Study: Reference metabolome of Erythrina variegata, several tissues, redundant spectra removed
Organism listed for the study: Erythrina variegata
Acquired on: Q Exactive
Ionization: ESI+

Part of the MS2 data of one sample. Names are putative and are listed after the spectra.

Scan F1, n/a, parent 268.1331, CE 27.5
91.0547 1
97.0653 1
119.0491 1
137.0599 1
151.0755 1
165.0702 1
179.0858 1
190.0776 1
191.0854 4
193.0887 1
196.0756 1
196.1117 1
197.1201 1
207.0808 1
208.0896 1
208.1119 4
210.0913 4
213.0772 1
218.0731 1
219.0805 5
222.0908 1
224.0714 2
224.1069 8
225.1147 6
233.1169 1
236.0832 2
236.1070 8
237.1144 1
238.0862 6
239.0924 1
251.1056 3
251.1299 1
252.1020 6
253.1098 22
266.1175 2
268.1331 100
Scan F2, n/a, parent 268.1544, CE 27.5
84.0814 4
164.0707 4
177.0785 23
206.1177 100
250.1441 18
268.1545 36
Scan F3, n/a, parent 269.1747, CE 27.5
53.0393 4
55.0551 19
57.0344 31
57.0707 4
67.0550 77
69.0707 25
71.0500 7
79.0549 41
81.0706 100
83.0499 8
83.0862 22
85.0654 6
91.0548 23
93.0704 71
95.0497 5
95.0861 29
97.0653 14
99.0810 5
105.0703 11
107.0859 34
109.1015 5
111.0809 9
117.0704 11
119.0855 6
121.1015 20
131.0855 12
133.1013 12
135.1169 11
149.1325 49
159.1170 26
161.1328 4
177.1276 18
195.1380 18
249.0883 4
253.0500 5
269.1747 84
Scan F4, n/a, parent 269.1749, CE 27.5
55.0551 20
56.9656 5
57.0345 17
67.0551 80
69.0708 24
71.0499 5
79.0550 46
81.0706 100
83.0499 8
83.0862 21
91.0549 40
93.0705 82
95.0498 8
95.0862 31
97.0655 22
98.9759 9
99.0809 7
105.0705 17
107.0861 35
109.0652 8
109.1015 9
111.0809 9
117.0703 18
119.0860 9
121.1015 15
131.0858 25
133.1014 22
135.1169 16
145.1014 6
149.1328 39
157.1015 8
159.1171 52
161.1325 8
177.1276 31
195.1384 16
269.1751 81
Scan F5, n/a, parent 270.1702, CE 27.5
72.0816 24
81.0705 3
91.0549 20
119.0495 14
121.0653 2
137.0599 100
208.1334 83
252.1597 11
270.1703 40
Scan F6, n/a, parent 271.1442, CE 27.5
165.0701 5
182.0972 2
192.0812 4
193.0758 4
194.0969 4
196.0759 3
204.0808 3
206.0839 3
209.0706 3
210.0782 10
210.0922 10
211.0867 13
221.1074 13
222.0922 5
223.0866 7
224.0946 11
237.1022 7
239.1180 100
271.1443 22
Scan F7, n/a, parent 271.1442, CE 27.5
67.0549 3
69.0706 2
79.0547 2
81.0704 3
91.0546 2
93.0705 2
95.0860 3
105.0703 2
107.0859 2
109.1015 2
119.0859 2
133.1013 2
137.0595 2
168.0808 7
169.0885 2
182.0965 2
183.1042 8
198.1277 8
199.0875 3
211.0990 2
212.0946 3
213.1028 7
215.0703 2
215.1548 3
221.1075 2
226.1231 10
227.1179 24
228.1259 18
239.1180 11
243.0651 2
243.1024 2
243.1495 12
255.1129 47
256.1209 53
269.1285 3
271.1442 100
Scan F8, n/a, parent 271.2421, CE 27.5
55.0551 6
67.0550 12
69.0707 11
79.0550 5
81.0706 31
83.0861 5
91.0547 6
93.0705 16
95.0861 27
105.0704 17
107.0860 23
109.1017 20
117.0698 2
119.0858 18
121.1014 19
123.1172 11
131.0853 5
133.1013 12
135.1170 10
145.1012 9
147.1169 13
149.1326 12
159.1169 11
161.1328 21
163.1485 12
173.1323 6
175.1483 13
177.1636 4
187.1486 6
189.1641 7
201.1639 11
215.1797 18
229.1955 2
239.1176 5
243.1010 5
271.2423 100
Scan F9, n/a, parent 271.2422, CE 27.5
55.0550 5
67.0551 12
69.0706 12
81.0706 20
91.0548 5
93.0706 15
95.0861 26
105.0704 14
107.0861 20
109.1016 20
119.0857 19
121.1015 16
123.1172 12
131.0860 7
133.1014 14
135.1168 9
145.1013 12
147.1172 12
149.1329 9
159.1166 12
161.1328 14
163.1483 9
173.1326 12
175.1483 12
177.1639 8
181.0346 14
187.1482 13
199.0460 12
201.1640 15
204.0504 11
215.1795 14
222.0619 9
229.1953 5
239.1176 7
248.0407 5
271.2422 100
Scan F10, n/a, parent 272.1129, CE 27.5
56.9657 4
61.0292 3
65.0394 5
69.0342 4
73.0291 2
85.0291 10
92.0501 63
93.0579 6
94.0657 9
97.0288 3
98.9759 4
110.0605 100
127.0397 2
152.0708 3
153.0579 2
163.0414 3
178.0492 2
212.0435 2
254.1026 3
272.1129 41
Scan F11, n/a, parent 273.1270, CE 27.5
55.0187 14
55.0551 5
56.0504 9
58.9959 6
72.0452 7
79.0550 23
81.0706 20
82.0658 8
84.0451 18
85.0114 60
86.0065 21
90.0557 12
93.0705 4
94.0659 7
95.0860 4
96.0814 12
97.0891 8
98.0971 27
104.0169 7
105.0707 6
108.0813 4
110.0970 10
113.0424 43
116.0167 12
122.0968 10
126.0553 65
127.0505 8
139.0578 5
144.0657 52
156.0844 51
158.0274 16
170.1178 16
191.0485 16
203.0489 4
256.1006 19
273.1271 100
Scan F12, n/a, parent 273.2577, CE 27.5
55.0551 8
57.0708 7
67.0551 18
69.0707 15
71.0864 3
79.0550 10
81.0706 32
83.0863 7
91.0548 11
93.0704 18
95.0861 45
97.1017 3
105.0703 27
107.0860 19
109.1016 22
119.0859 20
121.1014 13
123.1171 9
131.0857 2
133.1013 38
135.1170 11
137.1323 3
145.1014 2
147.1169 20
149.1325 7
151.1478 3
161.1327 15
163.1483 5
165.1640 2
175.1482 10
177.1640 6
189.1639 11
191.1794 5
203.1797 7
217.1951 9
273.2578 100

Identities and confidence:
F1 (268.1331): Likely formula C17H17NO2 ([M+H]+, ion C17H18NO2+).
Structure candidates, most likely first: 7% COc1cc2c(cc1O)CCN1CC=C3C=CC=CC321 as [M+H]+ (in silico); 5% COc1cc2c(cc1O)C13CCC=CC1=CCN3C=C2 as [M+H]+ (in silico); 4% Erysonine, COc1cc2c(cc1O)CCN1CC=C3C=CC(O)CC321 as [M+H-H2O]+; 84% none of these
F2 (268.1544): Peaks explained: 250.1441 C14H20NO3+, 206.1177 C12H16NO2+, 164.0707 C9H10NO2+. Tentative composition C14H22NO4+.
F3 (269.1747): Fragment formulas: 149.1325 C11H17+, 93.0704 C7H9+, 81.0706 C6H9+, 67.0550 C5H7+. The ion is C15H25O4+.
F4 (269.1749): The ion is C15H25O4+.
F5 (270.1702): Likely formula C14H23NO4 ([M+H]+, ion C14H24NO4+). Likely class: Phenols.
F6 (271.1442): Likely formula C16H18N2O2 ([M+H]+, ion C16H19N2O2+).
F7 (271.1442): Likely formula C16H18N2O2 ([M+H]+, ion C16H19N2O2+).
F8 (271.2421): Assigned ions: 107.0860 C8H11+, 95.0861 C7H11+, 81.0706 C6H9+. The ion is C20H31+.
F9 (271.2422): Peaks explained: 107.0861 C8H11+, 95.0861 C7H11+, 81.0706 C6H9+. The ion is C20H31+.
F10 (272.1129): Likely formula C12H17NO6 ([M+H]+, ion C12H18NO6+).
F11 (273.1270): Tentative composition C12H21N2O3S+.
Structure candidates for C12H20N2O3S [M+H]+, most likely first: 13% CCC=CCC1NC(C(=O)NCCC(=O)O)CS1 (in silico); 87% none of these
F12 (273.2577): Fragments: 133.1013 C10H13+, 95.0861 C7H11+, 81.0706 C6H9+. The ion is C20H33+.
